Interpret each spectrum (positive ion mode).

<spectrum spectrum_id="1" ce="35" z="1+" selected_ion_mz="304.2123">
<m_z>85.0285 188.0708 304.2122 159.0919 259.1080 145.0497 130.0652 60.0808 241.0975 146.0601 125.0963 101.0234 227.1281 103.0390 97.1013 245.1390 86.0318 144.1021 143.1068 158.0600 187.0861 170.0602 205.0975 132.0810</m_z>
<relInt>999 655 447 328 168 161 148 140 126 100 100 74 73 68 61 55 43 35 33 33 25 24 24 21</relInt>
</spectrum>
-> CAR 8:0;O, C15H29NO5, [M+H]+; acylcarnitine by its class-specific fragments. It comes off at 393 s.
Annotated peaks: m/z 60.0808 C3H10N+ | m/z 85.0285 C4H5O2+ | m/z 97.1013 C7H13+ | m/z 101.0234 C4H5O3+ | m/z 103.0390 C4H7O3+ | m/z 125.0963 C8H13O+ | m/z 130.0652 C9H8N+ | m/z 145.0497 C6H9O4+ | m/z 146.0601 C9H8NO+ | m/z 227.1281 C12H19O4+ loss of C3H11NO | m/z 245.1390 C12H21O5+ loss of C3H9N | m/z 304.2122 C15H30NO5+ precursor

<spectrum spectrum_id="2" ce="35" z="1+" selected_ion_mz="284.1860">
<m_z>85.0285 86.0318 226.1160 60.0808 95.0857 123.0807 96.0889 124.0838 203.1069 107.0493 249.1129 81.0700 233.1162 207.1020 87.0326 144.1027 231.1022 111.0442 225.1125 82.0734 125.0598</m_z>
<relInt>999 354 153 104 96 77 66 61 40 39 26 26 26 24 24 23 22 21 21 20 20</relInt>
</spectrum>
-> Fragments are those of a acylcarnitine. Mass fits CAR 8:2, C15H25NO4, as [M+H]+. It comes off at 393 s.
Annotated peaks: m/z 60.0808 C3H10N+ | m/z 85.0285 C4H5O2+ | m/z 95.0857 C7H11+ | m/z 123.0807 C8H11O+

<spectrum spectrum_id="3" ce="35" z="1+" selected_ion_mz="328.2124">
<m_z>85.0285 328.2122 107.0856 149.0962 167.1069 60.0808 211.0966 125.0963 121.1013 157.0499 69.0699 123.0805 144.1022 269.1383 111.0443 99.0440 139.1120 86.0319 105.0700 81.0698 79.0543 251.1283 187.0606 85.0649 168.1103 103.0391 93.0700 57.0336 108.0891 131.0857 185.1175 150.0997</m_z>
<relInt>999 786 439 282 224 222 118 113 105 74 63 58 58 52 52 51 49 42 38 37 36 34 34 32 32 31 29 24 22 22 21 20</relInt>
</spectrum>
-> Lipid: CAR 10:2;O (C17H29NO5, [M+H]+). It comes off at 396 s.
Annotated peaks: m/z 60.0808 C3H10N+ | m/z 69.0699 C5H9+ | m/z 85.0285 C4H5O2+ | m/z 99.0440 C5H7O2+ | m/z 107.0856 C8H11+ | m/z 111.0443 C6H7O2+ | m/z 121.1013 C9H13+ | m/z 123.0805 C8H11O+ | m/z 125.0963 C8H13O+ | m/z 139.1120 C9H15O+ | m/z 144.1022 C7H14NO2+ | m/z 149.0962 C10H13O+ | m/z 157.0499 C7H9O4+ | m/z 167.1069 C10H15O2+ | m/z 211.0966 C11H15O4+ | m/z 269.1383 C14H21O5+ loss of C3H9N | m/z 328.2122 C17H30NO5+ precursor

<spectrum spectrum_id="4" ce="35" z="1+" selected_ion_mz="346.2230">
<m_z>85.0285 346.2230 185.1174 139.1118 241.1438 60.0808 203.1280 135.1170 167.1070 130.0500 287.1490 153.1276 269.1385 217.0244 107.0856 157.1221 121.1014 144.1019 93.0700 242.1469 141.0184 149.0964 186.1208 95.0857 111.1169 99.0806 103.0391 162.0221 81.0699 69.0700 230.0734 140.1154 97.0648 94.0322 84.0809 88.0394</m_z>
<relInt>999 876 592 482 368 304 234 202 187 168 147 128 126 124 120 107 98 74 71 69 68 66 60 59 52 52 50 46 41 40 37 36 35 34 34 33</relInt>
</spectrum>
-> Fragments are those of a acylcarnitine. Mass fits CAR 10:1;O2, C17H31NO6, as [M+H]+. The places of the oxygens and of any double bond are not determined. It comes off at 393 s.
Annotated peaks: m/z 60.0808 C3H10N+ | m/z 81.0699 C6H9+ | m/z 85.0285 C4H5O2+ | m/z 93.0700 C7H9+ | m/z 95.0857 C7H11+ | m/z 99.0806 C6H11O+ | m/z 103.0391 C4H7O3+ | m/z 107.0856 C8H11+ | m/z 111.1169 C8H15+ | m/z 121.1014 C9H13+ | m/z 130.0500 C5H8NO3+ | m/z 135.1170 C10H15+ | m/z 139.1118 C9H15O+ | m/z 141.0184 C6H5O4+ | m/z 144.1019 C7H14NO2+ | m/z 149.0964 C10H13O+ | m/z 153.1276 C10H17O+ | m/z 157.1221 C9H17O2+ | m/z 167.1070 C10H15O2+ | m/z 185.1174 C10H17O3+ | m/z 203.1280 C10H19O4+ | m/z 241.1438 C13H21O4+ | m/z 269.1385 C14H21O5+ loss of C3H11NO | m/z 287.1490 C14H23O6+ loss of C3H9N | m/z 346.2230 C17H32NO6+ precursor

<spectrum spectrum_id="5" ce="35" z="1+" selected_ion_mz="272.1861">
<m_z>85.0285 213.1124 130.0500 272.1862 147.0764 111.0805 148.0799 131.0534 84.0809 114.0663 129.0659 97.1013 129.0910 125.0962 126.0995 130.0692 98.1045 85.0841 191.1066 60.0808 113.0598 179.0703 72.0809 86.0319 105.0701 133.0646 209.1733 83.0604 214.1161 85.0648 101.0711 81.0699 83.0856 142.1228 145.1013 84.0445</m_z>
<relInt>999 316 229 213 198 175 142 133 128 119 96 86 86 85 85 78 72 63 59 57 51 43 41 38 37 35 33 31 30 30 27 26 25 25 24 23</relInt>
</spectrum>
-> acylcarnitine; CAR 7:1; C14H25NO4; [M+H]+. It comes off at 393 s.
Annotated peaks: m/z 60.0808 C3H10N+ | m/z 72.0809 C4H10N+ | m/z 84.0809 C5H10N+ | m/z 85.0285 C4H5O2+ | m/z 97.1013 C7H13+ | m/z 111.0805 C7H11O+ | m/z 113.0598 C6H9O2+ | m/z 125.0962 C8H13O+ | m/z 129.0910 C7H13O2+ | m/z 130.0500 C5H8NO3+ | m/z 191.1066 C12H15O2+ loss of C2H11NO2 | m/z 213.1124 C11H17O4+ loss of C3H9N | m/z 272.1862 C14H26NO4+ precursor

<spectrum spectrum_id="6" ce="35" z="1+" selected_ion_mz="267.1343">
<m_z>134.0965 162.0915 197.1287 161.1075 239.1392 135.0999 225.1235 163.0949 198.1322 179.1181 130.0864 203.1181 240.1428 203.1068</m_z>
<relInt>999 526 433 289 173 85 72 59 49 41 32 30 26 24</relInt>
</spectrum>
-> C13H19N2O4+; most likely C13H18N2O4 as [M+H]+. No structure assigned. Confidence 0.91. It comes off at 395 s.
Candidates for C13H18N2O4 [M+H]+, with the chance of each: CC(=O)NC(CCCCn1cccc1C=O)C(=O)O (in silico), p=19% | not listed, p=81%
Annotated peaks: m/z 134.0965 C9H12N+ | m/z 161.1075 C10H13N2+ | m/z 162.0915 C10H12NO+ | m/z 179.1181 C10H15N2O+ loss of C3H4O3 | m/z 197.1287 C10H17N2O2+ loss of C3H2O2 | m/z 225.1235 C11H17N2O3+ loss of C2H2O | m/z 239.1392 C12H19N2O3+ loss of CO

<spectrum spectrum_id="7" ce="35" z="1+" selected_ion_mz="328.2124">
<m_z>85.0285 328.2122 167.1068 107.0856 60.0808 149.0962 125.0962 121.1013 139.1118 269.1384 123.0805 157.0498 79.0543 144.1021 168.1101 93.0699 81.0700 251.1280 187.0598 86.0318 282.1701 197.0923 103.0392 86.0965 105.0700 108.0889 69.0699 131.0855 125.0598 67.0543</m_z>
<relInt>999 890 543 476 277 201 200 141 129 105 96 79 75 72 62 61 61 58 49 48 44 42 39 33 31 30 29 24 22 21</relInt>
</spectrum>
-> Level 3: CAR 10:2;O | C17H29NO5 | [M+H]+. The places of the oxygens and of any double bond are not determined. It comes off at 394 s.
Annotated peaks: m/z 60.0808 C3H10N+ | m/z 79.0543 C6H7+ | m/z 81.0700 C6H9+ | m/z 85.0285 C4H5O2+ | m/z 93.0699 C7H9+ | m/z 107.0856 C8H11+ | m/z 121.1013 C9H13+ | m/z 123.0805 C8H11O+ | m/z 125.0962 C8H13O+ | m/z 139.1118 C9H15O+ | m/z 144.1021 C7H14NO2+ | m/z 149.0962 C10H13O+ | m/z 157.0498 C7H9O4+ | m/z 167.1068 C10H15O2+ | m/z 187.0598 C8H11O5+ | m/z 251.1280 C14H19O4+ loss of C3H11NO | m/z 269.1384 C14H21O5+ loss of C3H9N | m/z 282.1701 C15H24NO4+ loss of C2H6O | m/z 328.2122 C17H30NO5+ precursor

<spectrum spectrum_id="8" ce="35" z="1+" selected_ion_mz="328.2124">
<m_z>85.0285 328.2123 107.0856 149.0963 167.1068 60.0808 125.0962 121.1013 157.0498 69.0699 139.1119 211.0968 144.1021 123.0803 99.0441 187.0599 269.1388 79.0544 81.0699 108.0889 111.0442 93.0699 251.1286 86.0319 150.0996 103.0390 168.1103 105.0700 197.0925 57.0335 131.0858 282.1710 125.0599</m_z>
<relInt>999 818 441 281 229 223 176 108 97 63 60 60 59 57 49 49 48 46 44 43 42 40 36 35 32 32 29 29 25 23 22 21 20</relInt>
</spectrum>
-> acylcarnitine; CAR 10:2;O; C17H29NO5; [M+H]+. It comes off at 395 s.
Annotated peaks: m/z 60.0808 C3H10N+ | m/z 69.0699 C5H9+ | m/z 79.0544 C6H7+ | m/z 81.0699 C6H9+ | m/z 85.0285 C4H5O2+ | m/z 93.0699 C7H9+ | m/z 99.0441 C5H7O2+ | m/z 107.0856 C8H11+ | m/z 111.0442 C6H7O2+ | m/z 121.1013 C9H13+ | m/z 123.0803 C8H11O+ | m/z 125.0962 C8H13O+ | m/z 139.1119 C9H15O+ | m/z 144.1021 C7H14NO2+ | m/z 149.0963 C10H13O+ | m/z 157.0498 C7H9O4+ | m/z 167.1068 C10H15O2+ | m/z 187.0599 C8H11O5+ | m/z 211.0968 C11H15O4+ | m/z 269.1388 C14H21O5+ loss of C3H9N | m/z 328.2123 C17H30NO5+ precursor

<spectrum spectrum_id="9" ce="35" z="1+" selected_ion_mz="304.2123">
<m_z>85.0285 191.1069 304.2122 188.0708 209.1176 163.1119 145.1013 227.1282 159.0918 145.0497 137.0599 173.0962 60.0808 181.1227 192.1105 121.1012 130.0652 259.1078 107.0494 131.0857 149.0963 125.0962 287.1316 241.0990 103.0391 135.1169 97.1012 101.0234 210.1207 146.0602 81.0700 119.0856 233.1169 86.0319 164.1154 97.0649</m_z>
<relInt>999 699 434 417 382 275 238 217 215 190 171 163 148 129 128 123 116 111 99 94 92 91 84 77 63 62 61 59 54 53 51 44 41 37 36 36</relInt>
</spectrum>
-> [M+H]+ of CAR 8:0;O, C15H29NO5 (rule-based lipid annotation). It comes off at 395 s.
Annotated peaks: m/z 60.0808 C3H10N+ | m/z 81.0700 C6H9+ | m/z 85.0285 C4H5O2+ | m/z 97.1012 C7H13+ | m/z 101.0234 C4H5O3+ | m/z 103.0391 C4H7O3+ | m/z 107.0494 C7H7O+ | m/z 119.0856 C9H11+ | m/z 121.1012 C9H13+ | m/z 125.0962 C8H13O+ | m/z 130.0652 C9H8N+ | m/z 131.0857 C10H11+ | m/z 135.1169 C10H15+ | m/z 137.0599 C8H9O2+ | m/z 145.0497 C6H9O4+ | m/z 145.1013 C11H13+ | m/z 146.0602 C9H8NO+ | m/z 149.0963 C10H13O+ | m/z 163.1119 C11H15O+ | m/z 173.0962 C12H13O+ | m/z 191.1069 C12H15O2+ | m/z 209.1176 C12H17O3+ loss of C3H13NO2 | m/z 227.1282 C12H19O4+ loss of C3H11NO | m/z 304.2122 C15H30NO5+ precursor

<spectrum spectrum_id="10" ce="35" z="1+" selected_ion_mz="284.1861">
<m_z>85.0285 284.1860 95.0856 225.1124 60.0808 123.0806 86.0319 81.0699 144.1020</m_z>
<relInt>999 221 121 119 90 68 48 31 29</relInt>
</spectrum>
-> Fragments are those of a acylcarnitine. Mass fits CAR 8:2, C15H25NO4, as [M+H]+. It comes off at 393 s.
Annotated peaks: m/z 60.0808 C3H10N+ | m/z 85.0285 C4H5O2+ | m/z 95.0856 C7H11+ | m/z 123.0806 C8H11O+ | m/z 225.1124 C12H17O4+ loss of C3H9N | m/z 284.1860 C15H26NO4+ precursor

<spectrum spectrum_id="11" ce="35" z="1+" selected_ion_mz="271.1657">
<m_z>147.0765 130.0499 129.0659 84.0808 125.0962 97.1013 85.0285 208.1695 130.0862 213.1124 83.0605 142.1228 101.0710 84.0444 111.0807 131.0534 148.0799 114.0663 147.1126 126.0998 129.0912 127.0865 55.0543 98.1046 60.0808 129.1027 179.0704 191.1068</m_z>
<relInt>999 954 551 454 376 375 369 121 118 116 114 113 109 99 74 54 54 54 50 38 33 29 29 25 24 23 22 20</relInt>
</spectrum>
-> Composition C13H23N2O4+; not identified further. Confidence 1.00. It comes off at 394 s.
Annotated peaks: m/z 83.0605 C4H7N2+ | m/z 84.0444 C4H6NO+ | m/z 84.0808 C5H10N+ | m/z 85.0285 C4H5O2+ | m/z 97.1013 C7H13+ | m/z 101.0710 C4H9N2O+ | m/z 111.0807 C7H11O+ | m/z 125.0962 C8H13O+ | m/z 129.0659 C5H9N2O2+ | m/z 130.0499 C5H8NO3+ | m/z 130.0862 C6H12NO2+ | m/z 142.1228 C8H16NO+ | m/z 147.0765 C5H11N2O3+ | m/z 147.1126 C6H15N2O2+ | m/z 213.1124 C11H17O4+ loss of C2H6N2

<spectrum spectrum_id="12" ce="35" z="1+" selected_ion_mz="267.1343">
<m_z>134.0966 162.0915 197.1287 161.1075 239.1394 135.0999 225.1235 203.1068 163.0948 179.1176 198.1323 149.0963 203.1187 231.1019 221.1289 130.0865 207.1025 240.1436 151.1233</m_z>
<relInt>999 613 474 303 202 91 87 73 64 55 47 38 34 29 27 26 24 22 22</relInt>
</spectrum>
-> C13H19N2O4+; most likely C13H18N2O4 as [M+H]+. No structure assigned. Likely class: Carboxylic acids and derivatives. Confidence 0.90. It comes off at 396 s.
Candidates for C13H18N2O4 [M+H]+, with the chance of each: CC(=O)NC(CCCCn1cccc1C=O)C(=O)O (in silico), p=19% | not listed, p=81%
Annotated peaks: m/z 134.0966 C9H12N+ | m/z 161.1075 C10H13N2+ | m/z 162.0915 C10H12NO+ | m/z 179.1176 C10H15N2O+ loss of C3H4O3 | m/z 197.1287 C10H17N2O2+ loss of C3H2O2 | m/z 225.1235 C11H17N2O3+ loss of C2H2O | m/z 239.1394 C12H19N2O3+ loss of CO

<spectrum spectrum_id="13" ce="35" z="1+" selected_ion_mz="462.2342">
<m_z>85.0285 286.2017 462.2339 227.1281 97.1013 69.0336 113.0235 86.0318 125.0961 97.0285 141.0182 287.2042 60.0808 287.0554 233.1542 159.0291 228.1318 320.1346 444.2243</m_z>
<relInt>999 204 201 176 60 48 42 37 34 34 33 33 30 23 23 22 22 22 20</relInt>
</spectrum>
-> Composition C21H36NO10+; not identified further. Likely class: Fatty Acyls. Confidence 0.99. It comes off at 395 s.
Annotated peaks: m/z 69.0336 C4H5O+ | m/z 85.0285 C4H5O2+ | m/z 97.1013 C7H13+ | m/z 113.0235 C5H5O3+ | m/z 227.1281 C12H19O4+ | m/z 286.2017 C15H28NO4+ | m/z 462.2339 C21H36NO10+ precursor

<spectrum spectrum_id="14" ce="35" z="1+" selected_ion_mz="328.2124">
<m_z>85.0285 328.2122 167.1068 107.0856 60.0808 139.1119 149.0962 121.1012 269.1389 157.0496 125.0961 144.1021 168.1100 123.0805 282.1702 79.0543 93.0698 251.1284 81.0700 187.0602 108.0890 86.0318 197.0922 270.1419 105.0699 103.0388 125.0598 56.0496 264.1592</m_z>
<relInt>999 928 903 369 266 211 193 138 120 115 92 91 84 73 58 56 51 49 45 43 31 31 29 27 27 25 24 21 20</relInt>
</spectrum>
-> [M+H]+ of CAR 10:2;O, C17H29NO5 (rule-based lipid annotation). The places of the oxygens and of any double bond are not determined. It comes off at 393 s.
Annotated peaks: m/z 60.0808 C3H10N+ | m/z 79.0543 C6H7+ | m/z 81.0700 C6H9+ | m/z 85.0285 C4H5O2+ | m/z 93.0698 C7H9+ | m/z 107.0856 C8H11+ | m/z 121.1012 C9H13+ | m/z 123.0805 C8H11O+ | m/z 125.0961 C8H13O+ | m/z 139.1119 C9H15O+ | m/z 144.1021 C7H14NO2+ | m/z 149.0962 C10H13O+ | m/z 157.0496 C7H9O4+ | m/z 167.1068 C10H15O2+ | m/z 187.0602 C8H11O5+ | m/z 251.1284 C14H19O4+ loss of C3H11NO | m/z 269.1389 C14H21O5+ loss of C3H9N | m/z 282.1702 C15H24NO4+ loss of C2H6O | m/z 328.2122 C17H30NO5+ precursor

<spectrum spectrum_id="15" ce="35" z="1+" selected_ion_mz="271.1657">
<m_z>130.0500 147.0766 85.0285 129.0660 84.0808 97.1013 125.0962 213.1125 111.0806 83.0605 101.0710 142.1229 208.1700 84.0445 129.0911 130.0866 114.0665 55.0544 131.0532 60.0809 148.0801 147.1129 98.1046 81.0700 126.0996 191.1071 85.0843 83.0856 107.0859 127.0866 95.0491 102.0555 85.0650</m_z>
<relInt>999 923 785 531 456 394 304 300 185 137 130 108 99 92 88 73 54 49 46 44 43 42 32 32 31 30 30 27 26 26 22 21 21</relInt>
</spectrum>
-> Composition C13H23N2O4+; not identified further. Confidence 0.97. It comes off at 395 s.
Annotated peaks: m/z 55.0544 C4H7+ | m/z 60.0809 C3H10N+ | m/z 83.0605 C4H7N2+ | m/z 84.0445 C4H6NO+ | m/z 84.0808 C5H10N+ | m/z 85.0285 C4H5O2+ | m/z 97.1013 C7H13+ | m/z 101.0710 C4H9N2O+ | m/z 111.0806 C7H11O+ | m/z 125.0962 C8H13O+ | m/z 129.0660 C5H9N2O2+ | m/z 129.0911 C7H13O2+ | m/z 130.0500 C5H8NO3+ | m/z 130.0866 C6H12NO2+ | m/z 142.1229 C8H16NO+ | m/z 147.0766 C5H11N2O3+ | m/z 147.1129 C6H15N2O2+ | m/z 213.1125 C11H17O4+ loss of C2H6N2

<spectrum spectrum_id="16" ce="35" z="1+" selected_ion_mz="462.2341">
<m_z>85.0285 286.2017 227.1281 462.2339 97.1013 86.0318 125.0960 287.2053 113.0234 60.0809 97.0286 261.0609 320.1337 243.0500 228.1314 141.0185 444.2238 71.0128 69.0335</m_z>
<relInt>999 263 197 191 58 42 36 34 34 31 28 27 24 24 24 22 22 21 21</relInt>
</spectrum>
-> Composition C21H36NO10+; not identified further. Confidence 0.99. It comes off at 394 s.
Annotated peaks: m/z 85.0285 C4H5O2+ | m/z 97.1013 C7H13+ | m/z 227.1281 C12H19O4+ | m/z 286.2017 C15H28NO4+ | m/z 462.2339 C21H36NO10+ precursor

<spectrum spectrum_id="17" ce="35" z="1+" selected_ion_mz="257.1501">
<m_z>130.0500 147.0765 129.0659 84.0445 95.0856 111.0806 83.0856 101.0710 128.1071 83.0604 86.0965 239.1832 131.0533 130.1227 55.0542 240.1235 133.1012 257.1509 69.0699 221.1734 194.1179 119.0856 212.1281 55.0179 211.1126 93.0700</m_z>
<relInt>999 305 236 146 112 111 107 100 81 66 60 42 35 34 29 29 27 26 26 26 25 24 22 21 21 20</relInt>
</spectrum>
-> C12H21N2O4+; most likely C12H20N2O4 as [M+H]+. No structure assigned. Likely class: Carboxylic acids and derivatives. Confidence 0.72. It comes off at 394 s.
Candidates for C12H20N2O4 [M+H]+, with the chance of each: N(2)-[(2E)-3-methylhex-2-enoyl]-glutamine, CCCC(C)=CC(=O)NC(CCC(N)=O)C(=O)O, p=17% | 5-amino-2-(hept-2-enoylamino)-5-oxopentanoic acid, CCCCC=CC(=O)NC(CCC(N)=O)C(=O)O (in silico), p=6% | not listed, p=77%
Annotated peaks: m/z 83.0604 C4H7N2+ | m/z 83.0856 C6H11+ | m/z 84.0445 C4H6NO+ | m/z 86.0965 C5H12N+ | m/z 95.0856 C7H11+ | m/z 101.0710 C4H9N2O+ | m/z 111.0806 C7H11O+ | m/z 128.1071 C7H14NO+ | m/z 129.0659 C5H9N2O2+ | m/z 130.0500 C5H8NO3+ | m/z 147.0765 C5H11N2O3+ | m/z 257.1509 C12H21N2O4+ precursor

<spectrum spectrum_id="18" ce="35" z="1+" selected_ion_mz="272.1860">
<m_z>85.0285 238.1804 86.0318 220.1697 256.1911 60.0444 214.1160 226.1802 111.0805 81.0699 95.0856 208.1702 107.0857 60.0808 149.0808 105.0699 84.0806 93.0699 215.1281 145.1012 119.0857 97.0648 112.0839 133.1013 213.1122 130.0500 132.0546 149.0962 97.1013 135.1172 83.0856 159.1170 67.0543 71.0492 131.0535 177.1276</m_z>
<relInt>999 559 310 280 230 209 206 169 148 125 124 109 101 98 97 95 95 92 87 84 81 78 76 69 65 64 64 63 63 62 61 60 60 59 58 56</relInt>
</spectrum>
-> Fragments are those of a acylcarnitine. Mass fits CAR 7:1, C14H25NO4, as [M+H]+. It comes off at 393 s.
Annotated peaks: m/z 60.0444 C2H6NO+ | m/z 60.0808 C3H10N+ | m/z 67.0543 C5H7+ | m/z 71.0492 C4H7O+ | m/z 81.0699 C6H9+ | m/z 83.0856 C6H11+ | m/z 84.0806 C5H10N+ | m/z 85.0285 C4H5O2+ | m/z 93.0699 C7H9+ | m/z 95.0856 C7H11+ | m/z 97.0648 C6H9O+ | m/z 97.1013 C7H13+ | m/z 105.0699 C8H9+ | m/z 107.0857 C8H11+ | m/z 111.0805 C7H11O+ | m/z 119.0857 C9H11+ | m/z 130.0500 C5H8NO3+ | m/z 133.1013 C10H13+ | m/z 135.1172 C10H15+ | m/z 145.1012 C11H13+ | m/z 149.0808 C6H13O4+ | m/z 149.0962 C10H13O+ | m/z 159.1170 C12H15+ | m/z 177.1276 C12H17O+ loss of C2H9NO3 | m/z 208.1702 C13H22NO+ loss of CH2O2 + H2O | m/z 213.1122 C11H17O4+ loss of C3H9N | m/z 215.1281 C11H19O4+ loss of C3H7N | m/z 226.1802 C13H24NO2+ loss of CH2O2

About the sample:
Acquired on: Thermo Orbitrap Exploris 480
Sample: run type: pooled QC; chromatography: Reversed phase; ACQUITY UPLC HSS C18 (100 x 2.1mm,1.8um); sample source: Solvent Mixture; material: Urine
Title: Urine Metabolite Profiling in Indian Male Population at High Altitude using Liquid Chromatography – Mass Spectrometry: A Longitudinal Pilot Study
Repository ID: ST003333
